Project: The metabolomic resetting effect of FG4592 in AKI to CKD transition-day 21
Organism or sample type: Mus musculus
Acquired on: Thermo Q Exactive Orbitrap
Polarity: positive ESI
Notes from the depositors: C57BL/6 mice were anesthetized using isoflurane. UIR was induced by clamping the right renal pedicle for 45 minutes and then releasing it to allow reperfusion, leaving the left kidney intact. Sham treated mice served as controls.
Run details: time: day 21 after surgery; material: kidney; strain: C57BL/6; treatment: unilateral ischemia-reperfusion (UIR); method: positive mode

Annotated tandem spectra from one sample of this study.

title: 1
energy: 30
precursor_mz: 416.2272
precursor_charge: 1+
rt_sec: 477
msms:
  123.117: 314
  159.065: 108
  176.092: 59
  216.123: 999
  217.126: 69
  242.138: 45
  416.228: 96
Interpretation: Best ion formula, uncertain: C20H34NO8+.
Peak assignments: 416.228 C20H34NO8+ (precursor); 242.138 C12H20NO4+; 216.123 C10H18NO4+; 176.092 C7H14NO4+; 159.065 C7H11O4+; 123.117 C9H15+

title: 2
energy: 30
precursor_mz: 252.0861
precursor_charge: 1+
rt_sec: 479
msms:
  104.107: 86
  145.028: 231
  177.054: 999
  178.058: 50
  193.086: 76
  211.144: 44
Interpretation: The ion is C12H14NO5+.
Peak assignments: 193.086 C11H13O3+ (loss of CHNO2); 177.054 C10H9O3+ (loss of C2H5NO2); 145.028 C9H5O2+

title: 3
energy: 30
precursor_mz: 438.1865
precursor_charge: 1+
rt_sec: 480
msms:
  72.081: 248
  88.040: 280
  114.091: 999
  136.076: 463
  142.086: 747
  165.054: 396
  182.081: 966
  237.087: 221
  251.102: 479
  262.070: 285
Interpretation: Ion C20H28N3O8+, likely [M+H]+ of C20H27N3O8; structure open. Likely class: Polypeptides.
Peak assignments: 251.102 C12H15N2O4+; 237.087 C11H13N2O4+; 182.081 C9H12NO3+; 165.054 C9H9O3+; 142.086 C7H12NO2+; 136.076 C8H10NO+; 114.091 C6H12NO+; 88.040 C3H6NO2+; 72.081 C4H10N+
Candidates for C20H27N3O8 [M+H]+, with the chance of each: CC(=O)NC(C(=O)NC(CC(=O)O)C(=O)NC(Cc1ccc(O)cc1)C(=O)O)C(C)C (in silico), p=22%; other, p=78%

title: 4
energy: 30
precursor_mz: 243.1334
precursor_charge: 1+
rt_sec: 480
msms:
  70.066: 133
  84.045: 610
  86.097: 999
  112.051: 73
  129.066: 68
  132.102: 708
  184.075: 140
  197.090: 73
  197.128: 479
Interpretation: The ion is C11H19N2O4+.
Peak assignments: 197.128 C10H17N2O2+ (loss of CH2O2); 132.102 C6H14NO2+; 129.066 C5H9N2O2+; 86.097 C5H12N+; 84.045 C4H6NO+; 70.066 C4H8N+

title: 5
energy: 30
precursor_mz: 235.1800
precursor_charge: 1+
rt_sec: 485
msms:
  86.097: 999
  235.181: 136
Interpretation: Ion C14H23N2O+, likely [M+H]+ of C14H22N2O; structure open.
Peak assignments: 235.181 C14H23N2O+ (precursor); 86.097 C5H12N+

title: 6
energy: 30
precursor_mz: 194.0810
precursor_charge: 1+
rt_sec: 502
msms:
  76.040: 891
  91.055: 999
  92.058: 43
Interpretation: The ion is C10H12NO3+. Likely class: Carboxylic acids and derivatives.
Peak assignments: 91.055 C7H7+; 76.040 C2H6NO2+

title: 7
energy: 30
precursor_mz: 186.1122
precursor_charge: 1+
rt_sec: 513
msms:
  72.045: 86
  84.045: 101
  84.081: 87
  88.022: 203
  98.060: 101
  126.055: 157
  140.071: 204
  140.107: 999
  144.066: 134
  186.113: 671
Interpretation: The ion is C9H16NO3+.
Peak assignments: 186.113 C9H16NO3+ (precursor); 144.066 C6H10NO3+ (loss of C3H6); 140.107 C8H14NO+ (loss of CH2O2); 140.071 C7H10NO2+ (loss of C2H6O); 126.055 C6H8NO2+ (loss of C3H8O); 98.060 C5H8NO+ (loss of C4H8O2); 84.081 C5H10N+; 84.045 C4H6NO+; 72.045 C3H6NO+

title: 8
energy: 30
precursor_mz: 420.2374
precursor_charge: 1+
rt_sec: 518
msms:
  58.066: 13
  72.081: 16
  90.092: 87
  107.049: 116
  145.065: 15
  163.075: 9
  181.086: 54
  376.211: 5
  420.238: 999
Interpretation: Best ion formula, uncertain: C23H34NO6+.
Peak assignments: 420.238 C23H34NO6+ (precursor); 181.086 C10H13O3+; 163.075 C10H11O2+; 145.065 C10H9O+; 107.049 C7H7O+; 90.092 C4H12NO+; 72.081 C4H10N+; 58.066 C3H8N+

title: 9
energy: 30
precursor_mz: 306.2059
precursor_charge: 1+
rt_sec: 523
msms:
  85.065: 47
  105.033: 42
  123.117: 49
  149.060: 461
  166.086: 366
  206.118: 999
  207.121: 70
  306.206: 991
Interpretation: Ion C18H28NO3+, likely [M+H]+ of C18H27NO3; structure open. Likely class: Benzene and substituted derivatives.
Peak assignments: 306.206 C18H28NO3+ (precursor); 206.118 C12H16NO2+; 166.086 C9H12NO2+; 149.060 C9H9O2+; 123.117 C9H15+; 105.033 C7H5O+; 85.065 C5H9O+
Candidates for C18H27NO3 [M+H]+, with the chance of each: CC1(C)CC(O)CC(C)(C)N1CCOC(=O)c1ccccc1 (in silico), p=20%; other, p=80%

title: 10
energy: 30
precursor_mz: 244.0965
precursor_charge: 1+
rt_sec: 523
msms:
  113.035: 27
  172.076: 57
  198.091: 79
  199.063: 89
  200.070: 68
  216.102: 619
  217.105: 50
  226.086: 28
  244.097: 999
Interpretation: Ion C14H14NO3+, likely [M+H]+ of C14H13NO3; structure open.
Peak assignments: 244.097 C14H14NO3+ (precursor); 226.086 C14H12NO2+ (loss of H2O); 216.102 C13H14NO2+ (loss of CO); 200.070 C12H10NO2+ (loss of C2H4O); 199.063 C12H9NO2+•; 198.091 C13H12NO+ (loss of CH2O2); 172.076 C11H10NO+ (loss of C3H4O2)
Candidates for C14H13NO3 [M+H]+, with the chance of each: 9-(2-hydroxyethyl)carbazole-3,6-diol, OCCn1c2ccc(O)cc2c2cc(O)ccc21, p=21%; 9-(2-hydroxyethyl)carbazole-2,7-diol, OCCn1c2cc(O)ccc2c2ccc(O)cc21, p=14%; 9-(2-hydroxyethyl)carbazole-2,3-diol, OCCn1c2ccccc2c2cc(O)c(O)cc21, p=11%; 9-(2-hydroxyethyl)carbazole-3,4-diol, OCCn1c2ccccc2c2c(O)c(O)ccc21, p=5%; 9-(2-hydroxyethyl)carbazole-4,5-diol, OCCn1c2cccc(O)c2c2c(O)cccc21, p=3%; other, p=46%

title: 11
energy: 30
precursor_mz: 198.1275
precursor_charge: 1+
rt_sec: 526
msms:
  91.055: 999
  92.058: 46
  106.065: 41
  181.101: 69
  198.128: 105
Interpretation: The ion is C14H16N+.
Peak assignments: 198.128 C14H16N+ (precursor); 181.101 C14H13+ (loss of NH3); 106.065 C7H8N+ (loss of C7H8); 91.055 C7H7+

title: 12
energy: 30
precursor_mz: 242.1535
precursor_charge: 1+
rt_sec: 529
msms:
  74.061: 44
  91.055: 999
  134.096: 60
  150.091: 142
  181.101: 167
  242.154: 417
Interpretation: The ion is C16H20NO+.
Peak assignments: 242.154 C16H20NO+ (precursor); 181.101 C14H13+ (loss of C2H7NO); 150.091 C9H12NO+ (loss of C7H8); 134.096 C9H12N+; 91.055 C7H7+; 74.061 C3H8NO+
